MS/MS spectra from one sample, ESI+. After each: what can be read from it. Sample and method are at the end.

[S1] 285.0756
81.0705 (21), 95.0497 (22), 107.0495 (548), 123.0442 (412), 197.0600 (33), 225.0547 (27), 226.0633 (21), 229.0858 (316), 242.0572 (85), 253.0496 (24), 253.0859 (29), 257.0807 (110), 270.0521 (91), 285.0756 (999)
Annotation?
Ion C16H13O5+, likely [M+H]+ of C16H12O5; structure open. Collision energy 27.5.
Peaks:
- 95.0497 = C6H7O+
- 107.0495 = C7H7O+
- 123.0442 = C7H7O2+
- 197.0600 = C13H9O2+
- 225.0547 = C14H9O3+
- 229.0858 = C14H13O3+
- 242.0572 = C14H10O4+•
- 253.0496 = C15H9O4+
- 257.0807 = C15H13O4+
- 270.0521 = C15H10O5+•
- 285.0756 = C16H13O5+ (precursor)

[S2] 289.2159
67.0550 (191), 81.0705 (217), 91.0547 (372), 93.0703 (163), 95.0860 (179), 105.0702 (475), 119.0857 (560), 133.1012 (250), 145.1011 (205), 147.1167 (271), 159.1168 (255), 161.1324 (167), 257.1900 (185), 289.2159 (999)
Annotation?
Ion formula C19H29O2+; adduct and structure open. Collision energy 27.5.
Peaks:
- 67.0550 = C5H7+
- 81.0705 = C6H9+
- 91.0547 = C7H7+
- 93.0703 = C7H9+
- 95.0860 = C7H11+
- 105.0702 = C8H9+
- 119.0857 = C9H11+
- 133.1012 = C10H13+
- 145.1011 = C11H13+
- 147.1167 = C11H15+
- 159.1168 = C12H15+
- 161.1324 = C12H17+
- 257.1900 = C18H25O+
- 289.2159 = C19H29O2+ (precursor)

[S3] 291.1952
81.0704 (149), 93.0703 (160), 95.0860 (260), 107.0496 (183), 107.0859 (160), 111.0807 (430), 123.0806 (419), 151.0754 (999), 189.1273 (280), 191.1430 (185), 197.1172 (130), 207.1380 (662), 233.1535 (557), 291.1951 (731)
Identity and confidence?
Ion formula C18H27O3+; adduct and structure open. Collision energy 27.5.
Peaks:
- 81.0704 = C6H9+
- 93.0703 = C7H9+
- 95.0860 = C7H11+
- 107.0496 = C7H7O+
- 107.0859 = C8H11+
- 111.0807 = C7H11O+
- 123.0806 = C8H11O+
- 151.0754 = C9H11O2+
- 189.1273 = C13H17O+
- 191.1430 = C13H19O+
- 197.1172 = C11H17O3+
- 207.1380 = C13H19O2+
- 233.1535 = C15H21O2+
- 291.1951 = C18H27O3+ (precursor)

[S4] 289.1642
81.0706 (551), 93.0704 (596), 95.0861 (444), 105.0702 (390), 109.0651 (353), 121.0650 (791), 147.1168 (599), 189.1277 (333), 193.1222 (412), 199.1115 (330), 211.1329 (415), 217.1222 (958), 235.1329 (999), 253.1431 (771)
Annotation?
Ion C14H25O6+, likely [M+H]+ of C14H24O6; structure open. Collision energy 27.5.
Ranked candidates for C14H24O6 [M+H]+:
- 3,10-dihydroxy-4,9-dimethyldodec-6-enedioic acid, CC(CC=CCC(C)C(O)CC(=O)O)C(O)CC(=O)O 30%
- other 70%
Peaks:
- 81.0706 = C6H9+
- 93.0704 = C7H9+
- 95.0861 = C7H11+
- 105.0702 = C8H9+
- 109.0651 = C7H9O+
- 121.0650 = C8H9O+
- 147.1168 = C11H15+
- 189.1277 = C13H17O+
- 193.1222 = C12H17O2+
- 199.1115 = C14H15O+
- 211.1329 = C12H19O3+
- 217.1222 = C14H17O2+
- 235.1329 = C14H19O3+
- 253.1431 = C14H21O4+

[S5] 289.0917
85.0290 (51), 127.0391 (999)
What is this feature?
Ion formula C12H17O8+; adduct and structure open. Collision energy 27.5.
Peaks:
- 85.0290 = C4H5O2+
- 127.0391 = C6H7O3+

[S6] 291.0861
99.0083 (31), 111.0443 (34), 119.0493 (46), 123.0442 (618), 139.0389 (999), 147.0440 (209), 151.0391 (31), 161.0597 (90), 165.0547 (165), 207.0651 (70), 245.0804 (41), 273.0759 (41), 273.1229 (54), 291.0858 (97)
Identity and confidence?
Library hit: epicatechin; C15H14O6; [M+H]+; Oc1cc(O)c2c(c1)OC(c1ccc(O)c(O)c1)C(O)C2. Could also be 3`,4,4`,5,7-Pentahydroxyflavan (Oc1cc(O)c2c(c1)OC(c1ccc(O)c(O)c1)CC2O). Belongs to Phenylpropanoids and polyketides / Flavonoids. Collision energy 27.5.
Peaks:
- 111.0443 = C6H7O2+
- 119.0493 = C8H7O+
- 123.0442 = C7H7O2+
- 139.0389 = C7H7O3+
- 147.0440 = C9H7O2+
- 151.0391 = C8H7O3+
- 161.0597 = C10H9O2+
- 165.0547 = C9H9O3+
- 207.0651 = C11H11O4+
- 273.0759 = C15H13O5+
- 291.0858 = C15H15O6+ (precursor)

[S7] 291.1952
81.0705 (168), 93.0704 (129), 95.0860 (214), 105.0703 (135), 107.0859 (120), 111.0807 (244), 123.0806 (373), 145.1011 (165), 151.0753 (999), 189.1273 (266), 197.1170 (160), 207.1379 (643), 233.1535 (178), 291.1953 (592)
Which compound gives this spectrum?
Ion formula C18H27O3+; adduct and structure open. Collision energy 27.5.
Peaks:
- 81.0705 = C6H9+
- 93.0704 = C7H9+
- 95.0860 = C7H11+
- 105.0703 = C8H9+
- 107.0859 = C8H11+
- 111.0807 = C7H11O+
- 123.0806 = C8H11O+
- 145.1011 = C11H13+
- 151.0753 = C9H11O2+
- 189.1273 = C13H17O+
- 197.1170 = C11H17O3+
- 207.1379 = C13H19O2+
- 233.1535 = C15H21O2+
- 291.1953 = C18H27O3+ (precursor)

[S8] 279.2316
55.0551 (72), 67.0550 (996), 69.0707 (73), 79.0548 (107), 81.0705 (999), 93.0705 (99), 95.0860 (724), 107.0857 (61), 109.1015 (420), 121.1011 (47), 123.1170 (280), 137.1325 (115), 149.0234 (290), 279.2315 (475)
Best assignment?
Ion formula C18H31O2+; adduct and structure open. Likely class: Fatty Acyls. Collision energy 27.5.
Peaks:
- 55.0551 = C4H7+
- 67.0550 = C5H7+
- 69.0707 = C5H9+
- 79.0548 = C6H7+
- 81.0705 = C6H9+
- 93.0705 = C7H9+
- 95.0860 = C7H11+
- 107.0857 = C8H11+
- 109.1015 = C8H13+
- 121.1011 = C9H13+
- 123.1170 = C9H15+
- 137.1325 = C10H17+
- 279.2315 = C18H31O2+ (precursor)

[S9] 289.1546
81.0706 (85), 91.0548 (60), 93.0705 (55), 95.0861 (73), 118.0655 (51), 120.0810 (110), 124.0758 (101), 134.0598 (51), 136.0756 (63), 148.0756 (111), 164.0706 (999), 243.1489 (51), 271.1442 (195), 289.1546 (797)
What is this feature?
Ion formula C16H21N2O3+; adduct and structure open. Collision energy 27.5.
Peaks:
- 81.0706 = C6H9+
- 91.0548 = C7H7+
- 93.0705 = C7H9+
- 95.0861 = C7H11+
- 118.0655 = C8H8N+
- 120.0810 = C8H10N+
- 124.0758 = C7H10NO+
- 134.0598 = C8H8NO+
- 136.0756 = C8H10NO+
- 148.0756 = C9H10NO+
- 164.0706 = C9H10NO2+
- 243.1489 = C15H19N2O+
- 271.1442 = C16H19N2O2+
- 289.1546 = C16H21N2O3+ (precursor)

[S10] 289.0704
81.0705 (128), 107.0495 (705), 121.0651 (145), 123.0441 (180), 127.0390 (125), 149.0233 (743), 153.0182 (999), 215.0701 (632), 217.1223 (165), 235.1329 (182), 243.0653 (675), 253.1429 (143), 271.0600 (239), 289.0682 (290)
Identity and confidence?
[M+H]+ of C15H12O6. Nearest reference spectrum Dihydrokaempferol, O=C1c2c(O)cc(O)cc2OC(c2ccc(O)cc2)C1O; the fit is partial, so an isomer is as likely. Collision energy 27.5.
Peaks:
- 107.0495 = C7H7O+
- 149.0233 = C8H5O3+
- 153.0182 = C7H5O4+
- 215.0701 = C13H11O3+
- 243.0653 = C14H11O4+
- 271.0600 = C15H11O5+
- 289.0682 = C15H13O6+ (precursor)

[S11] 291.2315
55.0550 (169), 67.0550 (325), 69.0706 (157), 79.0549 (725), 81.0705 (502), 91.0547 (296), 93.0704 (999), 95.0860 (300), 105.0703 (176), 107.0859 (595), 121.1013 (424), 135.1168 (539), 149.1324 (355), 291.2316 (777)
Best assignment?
Ion formula C19H31O2+; adduct and structure open. Likely class: Fatty Acyls. Collision energy 27.5.
Peaks:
- 55.0550 = C4H7+
- 67.0550 = C5H7+
- 69.0706 = C5H9+
- 79.0549 = C6H7+
- 81.0705 = C6H9+
- 91.0547 = C7H7+
- 93.0704 = C7H9+
- 95.0860 = C7H11+
- 105.0703 = C8H9+
- 107.0859 = C8H11+
- 121.1013 = C9H13+
- 135.1168 = C10H15+
- 149.1324 = C11H17+
- 291.2316 = C19H31O2+ (precursor)

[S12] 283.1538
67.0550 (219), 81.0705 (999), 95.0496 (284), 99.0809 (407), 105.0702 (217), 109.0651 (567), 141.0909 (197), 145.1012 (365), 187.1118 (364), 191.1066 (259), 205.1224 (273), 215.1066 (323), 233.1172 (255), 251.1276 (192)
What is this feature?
Ion C15H23O5+, likely [M+H]+ of C15H22O5; structure open. Collision energy 27.5.
Peaks:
- 67.0550 = C5H7+
- 81.0705 = C6H9+
- 95.0496 = C6H7O+
- 99.0809 = C6H11O+
- 105.0702 = C8H9+
- 109.0651 = C7H9O+
- 141.0909 = C8H13O2+
- 145.1012 = C11H13+
- 187.1118 = C13H15O+
- 191.1066 = C12H15O2+
- 205.1224 = C13H17O2+
- 215.1066 = C14H15O2+
- 233.1172 = C14H17O3+
- 251.1276 = C14H19O4+

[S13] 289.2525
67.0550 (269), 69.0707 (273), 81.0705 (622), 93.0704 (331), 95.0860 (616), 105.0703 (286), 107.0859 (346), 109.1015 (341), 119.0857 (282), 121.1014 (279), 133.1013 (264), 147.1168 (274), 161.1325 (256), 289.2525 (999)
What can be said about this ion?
Ion formula C20H33O+; adduct and structure open. Collision energy 27.5.
Peaks:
- 67.0550 = C5H7+
- 69.0707 = C5H9+
- 81.0705 = C6H9+
- 93.0704 = C7H9+
- 95.0860 = C7H11+
- 105.0703 = C8H9+
- 107.0859 = C8H11+
- 109.1015 = C8H13+
- 119.0857 = C9H11+
- 121.1014 = C9H13+
- 133.1013 = C10H13+
- 147.1168 = C11H15+
- 161.1325 = C12H17+
- 289.2525 = C20H33O+ (precursor)

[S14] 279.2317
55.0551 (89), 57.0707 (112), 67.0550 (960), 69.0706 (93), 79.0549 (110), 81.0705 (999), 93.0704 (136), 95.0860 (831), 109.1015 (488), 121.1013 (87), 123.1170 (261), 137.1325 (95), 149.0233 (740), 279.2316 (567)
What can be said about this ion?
Ion formula C18H31O2+; adduct and structure open. Likely class: Fatty Acyls. Collision energy 27.5.
Peaks:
- 55.0551 = C4H7+
- 57.0707 = C4H9+
- 67.0550 = C5H7+
- 69.0706 = C5H9+
- 79.0549 = C6H7+
- 81.0705 = C6H9+
- 93.0704 = C7H9+
- 95.0860 = C7H11+
- 109.1015 = C8H13+
- 121.1013 = C9H13+
- 123.1170 = C9H15+
- 137.1325 = C10H17+
- 279.2316 = C18H31O2+ (precursor)

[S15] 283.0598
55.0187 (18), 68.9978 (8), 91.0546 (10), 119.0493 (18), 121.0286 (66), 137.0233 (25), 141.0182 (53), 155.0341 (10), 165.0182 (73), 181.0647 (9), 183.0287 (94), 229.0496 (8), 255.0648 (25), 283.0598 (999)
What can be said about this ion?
Best ion formula, uncertain: C16H11O5+. Collision energy 27.5.
Peaks:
- 55.0187 = C3H3O+
- 68.9978 = C3HO2+
- 119.0493 = C8H7O+
- 121.0286 = C7H5O2+
- 137.0233 = C7H5O3+
- 141.0182 = C6H5O4+
- 165.0182 = C8H5O4+
- 181.0647 = C13H9O+
- 183.0287 = C8H7O5+
- 229.0496 = C13H9O4+
- 255.0648 = C15H11O4+
- 283.0598 = C16H11O5+ (precursor)

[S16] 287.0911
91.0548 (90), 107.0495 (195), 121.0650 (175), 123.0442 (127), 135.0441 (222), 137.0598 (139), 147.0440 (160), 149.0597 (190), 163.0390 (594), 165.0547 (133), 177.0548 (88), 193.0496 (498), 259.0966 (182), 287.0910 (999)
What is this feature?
Ion formula C16H15O5+; adduct and structure open. Collision energy 27.5.
Peaks:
- 91.0548 = C7H7+
- 107.0495 = C7H7O+
- 121.0650 = C8H9O+
- 123.0442 = C7H7O2+
- 135.0441 = C8H7O2+
- 137.0598 = C8H9O2+
- 147.0440 = C9H7O2+
- 149.0597 = C9H9O2+
- 163.0390 = C9H7O3+
- 165.0547 = C9H9O3+
- 177.0548 = C10H9O3+
- 193.0496 = C10H9O4+
- 259.0966 = C15H15O4+
- 287.0910 = C16H15O5+ (precursor)

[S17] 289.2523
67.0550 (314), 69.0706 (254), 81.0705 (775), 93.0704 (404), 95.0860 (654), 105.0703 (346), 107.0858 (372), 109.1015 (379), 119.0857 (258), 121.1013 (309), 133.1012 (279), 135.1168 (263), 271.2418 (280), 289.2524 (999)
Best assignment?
Ion formula C20H33O+; adduct and structure open. Collision energy 27.5.
Peaks:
- 67.0550 = C5H7+
- 69.0706 = C5H9+
- 81.0705 = C6H9+
- 93.0704 = C7H9+
- 95.0860 = C7H11+
- 105.0703 = C8H9+
- 107.0858 = C8H11+
- 109.1015 = C8H13+
- 119.0857 = C9H11+
- 121.1013 = C9H13+
- 133.1012 = C10H13+
- 135.1168 = C10H15+
- 271.2418 = C20H31+
- 289.2524 = C20H33O+ (precursor)

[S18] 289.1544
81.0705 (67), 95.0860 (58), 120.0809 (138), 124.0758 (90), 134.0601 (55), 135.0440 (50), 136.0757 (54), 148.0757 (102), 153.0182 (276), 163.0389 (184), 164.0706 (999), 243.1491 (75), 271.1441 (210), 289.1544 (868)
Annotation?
Ion formula C16H21N2O3+; adduct and structure open. Collision energy 27.5.
Peaks:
- 81.0705 = C6H9+
- 95.0860 = C7H11+
- 120.0809 = C8H10N+
- 124.0758 = C7H10NO+
- 134.0601 = C8H8NO+
- 135.0440 = C8H7O2+
- 136.0757 = C8H10NO+
- 148.0757 = C9H10NO+
- 163.0389 = C9H7O3+
- 164.0706 = C9H10NO2+
- 243.1491 = C15H19N2O+
- 271.1441 = C16H19N2O2+
- 289.1544 = C16H21N2O3+ (precursor)

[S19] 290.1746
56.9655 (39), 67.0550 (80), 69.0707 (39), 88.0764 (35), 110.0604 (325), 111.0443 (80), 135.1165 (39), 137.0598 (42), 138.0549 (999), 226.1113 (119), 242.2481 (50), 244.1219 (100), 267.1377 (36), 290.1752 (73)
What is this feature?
Ion formula C17H24NO3+; adduct and structure open. Collision energy 27.5.
Peaks:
- 67.0550 = C5H7+
- 110.0604 = C6H8NO+
- 111.0443 = C6H7O2+
- 137.0598 = C8H9O2+
- 138.0549 = C7H8NO2+
- 290.1752 = C17H24NO3+ (precursor)

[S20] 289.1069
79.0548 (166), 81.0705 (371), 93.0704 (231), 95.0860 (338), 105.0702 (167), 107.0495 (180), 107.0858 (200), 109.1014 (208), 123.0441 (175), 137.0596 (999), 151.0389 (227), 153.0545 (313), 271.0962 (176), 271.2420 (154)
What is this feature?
Ion C16H17O5+, likely [M+H]+ of C16H16O5; structure open. Collision energy 27.5.
Ranked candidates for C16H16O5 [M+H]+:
- 7,2'-Dihydroxy-4'-methoxyisoflavanol, COc1ccc(C2COc3cc(O)ccc3C2O)c(O)c1 18%
- COc1ccc(OCC(=O)c2cc(C)c(O)cc2O)cc1 3%
- other 79%
Peaks:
- 79.0548 = C6H7+
- 81.0705 = C6H9+
- 93.0704 = C7H9+
- 95.0860 = C7H11+
- 105.0702 = C8H9+
- 107.0495 = C7H7O+
- 107.0858 = C8H11+
- 109.1014 = C8H13+
- 123.0441 = C7H7O2+
- 137.0596 = C8H9O2+
- 151.0389 = C8H7O3+
- 153.0545 = C8H9O3+
- 271.0962 = C16H15O4+

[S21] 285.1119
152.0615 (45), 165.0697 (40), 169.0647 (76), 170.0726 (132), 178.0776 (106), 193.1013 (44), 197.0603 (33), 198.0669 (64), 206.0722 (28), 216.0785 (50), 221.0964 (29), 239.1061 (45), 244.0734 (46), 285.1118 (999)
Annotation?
Ion C17H17O4+, likely [M+H]+ of C17H16O4; structure open. Collision energy 27.5.
Peaks:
- 152.0615 = C12H8+•
- 165.0697 = C13H9+
- 169.0647 = C12H9O+
- 170.0726 = C12H10O+•
- 178.0776 = C14H10+•
- 193.1013 = C15H13+
- 197.0603 = C13H9O2+
- 198.0669 = C13H10O2+•
- 206.0722 = C15H10O+•
- 216.0785 = C13H12O3+•
- 221.0964 = C16H13O+
- 239.1061 = C16H15O2+
- 244.0734 = C14H12O4+•
- 285.1118 = C17H17O4+ (precursor)

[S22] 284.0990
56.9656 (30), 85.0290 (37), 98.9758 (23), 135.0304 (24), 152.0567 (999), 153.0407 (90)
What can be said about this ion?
Ion C10H14N5O5+, likely [M+H]+ of C10H13N5O5; structure open. Likely class: Purine nucleosides. Collision energy 27.5.
Ranked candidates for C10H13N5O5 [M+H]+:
- Guanosine, Nc1nc2c(ncn2C2OC(CO)C(O)C2O)c(=O)[nH]1 43%
- other 57%
Peaks:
- 152.0567 = C5H6N5O+
- 153.0407 = C5H5N4O2+

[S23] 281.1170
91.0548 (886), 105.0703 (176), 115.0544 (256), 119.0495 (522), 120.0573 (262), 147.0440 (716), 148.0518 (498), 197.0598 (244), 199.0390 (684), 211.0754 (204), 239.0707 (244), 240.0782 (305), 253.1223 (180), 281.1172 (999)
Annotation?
Ion formula C18H17O3+; adduct and structure open. Collision energy 27.5.
Peaks:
- 91.0548 = C7H7+
- 105.0703 = C8H9+
- 115.0544 = C9H7+
- 119.0495 = C8H7O+
- 120.0573 = C8H8O+•
- 147.0440 = C9H7O2+
- 148.0518 = C9H8O2+•
- 197.0598 = C13H9O2+
- 199.0390 = C12H7O3+
- 211.0754 = C14H11O2+
- 239.0707 = C15H11O3+
- 240.0782 = C15H12O3+•
- 253.1223 = C17H17O2+
- 281.1172 = C18H17O3+ (precursor)

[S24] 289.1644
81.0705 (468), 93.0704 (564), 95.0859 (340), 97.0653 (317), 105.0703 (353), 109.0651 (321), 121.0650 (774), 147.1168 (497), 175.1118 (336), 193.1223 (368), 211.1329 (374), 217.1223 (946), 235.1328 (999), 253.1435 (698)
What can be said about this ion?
Ion C14H25O6+, likely [M+H]+ of C14H24O6; structure open. Collision energy 27.5.
Ranked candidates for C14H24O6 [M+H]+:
- 3,10-dihydroxy-4,9-dimethyldodec-6-enedioic acid, CC(CC=CCC(C)C(O)CC(=O)O)C(O)CC(=O)O 30%
- other 70%
Peaks:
- 81.0705 = C6H9+
- 93.0704 = C7H9+
- 95.0859 = C7H11+
- 97.0653 = C6H9O+
- 105.0703 = C8H9+
- 109.0651 = C7H9O+
- 121.0650 = C8H9O+
- 147.1168 = C11H15+
- 175.1118 = C12H15O+
- 193.1223 = C12H17O2+
- 211.1329 = C12H19O3+
- 217.1223 = C14H17O2+
- 235.1328 = C14H19O3+
- 253.1435 = C14H21O4+

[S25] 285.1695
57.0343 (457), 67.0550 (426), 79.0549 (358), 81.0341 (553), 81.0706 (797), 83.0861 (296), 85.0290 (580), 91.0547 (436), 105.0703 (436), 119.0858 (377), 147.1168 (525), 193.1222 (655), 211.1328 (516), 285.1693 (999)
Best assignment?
Ion C15H25O5+, likely [M+H]+ of C15H24O5; structure open. Likely class: Fatty Acyls. Collision energy 27.5.
Ranked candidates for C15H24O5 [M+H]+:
- O=C(CCCCCCCc1ccco1)OCC(O)CO (in silico) 11%
- CCC=CCC1C(=O)CCC1CC(=O)OCC(O)CO 10%
- other 79%
Peaks:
- 57.0343 = C3H5O+
- 67.0550 = C5H7+
- 79.0549 = C6H7+
- 81.0341 = C5H5O+
- 81.0706 = C6H9+
- 83.0861 = C6H11+
- 85.0290 = C4H5O2+
- 91.0547 = C7H7+
- 105.0703 = C8H9+
- 119.0858 = C9H11+
- 147.1168 = C11H15+
- 193.1222 = C12H17O2+
- 211.1328 = C12H19O3+
- 285.1693 = C15H25O5+ (precursor)

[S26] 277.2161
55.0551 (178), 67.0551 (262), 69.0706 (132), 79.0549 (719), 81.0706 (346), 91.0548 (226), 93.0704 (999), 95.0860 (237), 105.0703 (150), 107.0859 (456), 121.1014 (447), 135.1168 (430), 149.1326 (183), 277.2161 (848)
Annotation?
Ion formula C18H29O2+; adduct and structure open. Collision energy 27.5.
Peaks:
- 55.0551 = C4H7+
- 67.0551 = C5H7+
- 69.0706 = C5H9+
- 79.0549 = C6H7+
- 81.0706 = C6H9+
- 91.0548 = C7H7+
- 93.0704 = C7H9+
- 95.0860 = C7H11+
- 105.0703 = C8H9+
- 107.0859 = C8H11+
- 121.1014 = C9H13+
- 135.1168 = C10H15+
- 149.1326 = C11H17+
- 277.2161 = C18H29O2+ (precursor)

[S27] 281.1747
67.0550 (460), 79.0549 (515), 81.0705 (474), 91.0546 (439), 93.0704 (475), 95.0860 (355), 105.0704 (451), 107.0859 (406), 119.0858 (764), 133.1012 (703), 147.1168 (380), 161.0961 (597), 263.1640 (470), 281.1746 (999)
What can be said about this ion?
Ion formula C16H25O4+; adduct and structure open. Collision energy 27.5.
Peaks:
- 67.0550 = C5H7+
- 79.0549 = C6H7+
- 81.0705 = C6H9+
- 91.0546 = C7H7+
- 93.0704 = C7H9+
- 95.0860 = C7H11+
- 105.0704 = C8H9+
- 107.0859 = C8H11+
- 119.0858 = C9H11+
- 133.1012 = C10H13+
- 147.1168 = C11H15+
- 161.0961 = C11H13O+
- 263.1640 = C16H23O3+
- 281.1746 = C16H25O4+ (precursor)

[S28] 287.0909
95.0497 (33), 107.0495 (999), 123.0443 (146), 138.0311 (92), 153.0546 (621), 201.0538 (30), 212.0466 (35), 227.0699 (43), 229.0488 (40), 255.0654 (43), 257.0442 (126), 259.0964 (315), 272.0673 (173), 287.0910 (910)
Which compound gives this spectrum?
Ion formula C16H15O5+; adduct and structure open. Collision energy 27.5.
Peaks:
- 107.0495 = C7H7O+
- 123.0443 = C7H7O2+
- 153.0546 = C8H9O3+
- 227.0699 = C14H11O3+
- 255.0654 = C15H11O4+
- 257.0442 = C14H9O5+
- 259.0964 = C15H15O4+
- 272.0673 = C15H12O5+•
- 287.0910 = C16H15O5+ (precursor)

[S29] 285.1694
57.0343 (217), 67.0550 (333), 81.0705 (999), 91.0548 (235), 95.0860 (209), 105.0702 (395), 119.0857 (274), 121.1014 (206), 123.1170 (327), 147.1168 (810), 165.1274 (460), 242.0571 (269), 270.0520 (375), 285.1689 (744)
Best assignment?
Ion formula C15H25O5+; adduct and structure open. Collision energy 27.5.
Peaks:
- 57.0343 = C3H5O+
- 67.0550 = C5H7+
- 81.0705 = C6H9+
- 91.0548 = C7H7+
- 95.0860 = C7H11+
- 105.0702 = C8H9+
- 119.0857 = C9H11+
- 121.1014 = C9H13+
- 123.1170 = C9H15+
- 147.1168 = C11H15+
- 165.1274 = C11H17O+
- 285.1689 = C15H25O5+ (precursor)

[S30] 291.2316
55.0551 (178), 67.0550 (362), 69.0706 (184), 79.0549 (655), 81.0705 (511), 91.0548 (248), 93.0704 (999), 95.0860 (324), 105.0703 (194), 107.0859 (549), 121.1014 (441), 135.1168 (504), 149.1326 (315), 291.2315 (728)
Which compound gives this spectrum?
Ion formula C19H31O2+; adduct and structure open. Likely class: Fatty Acyls. Collision energy 27.5.
Peaks:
- 55.0551 = C4H7+
- 67.0550 = C5H7+
- 69.0706 = C5H9+
- 79.0549 = C6H7+
- 81.0705 = C6H9+
- 91.0548 = C7H7+
- 93.0704 = C7H9+
- 95.0860 = C7H11+
- 105.0703 = C8H9+
- 107.0859 = C8H11+
- 121.1014 = C9H13+
- 135.1168 = C10H15+
- 149.1326 = C11H17+
- 291.2315 = C19H31O2+ (precursor)

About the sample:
Study organism: Lespedeza thunbergii subsp. Formosa
Instrument: Q Exactive
Title: Reference metabolome of Lespedeza thunbergii subsp. Formosa, several tissues, redundant spectra removed
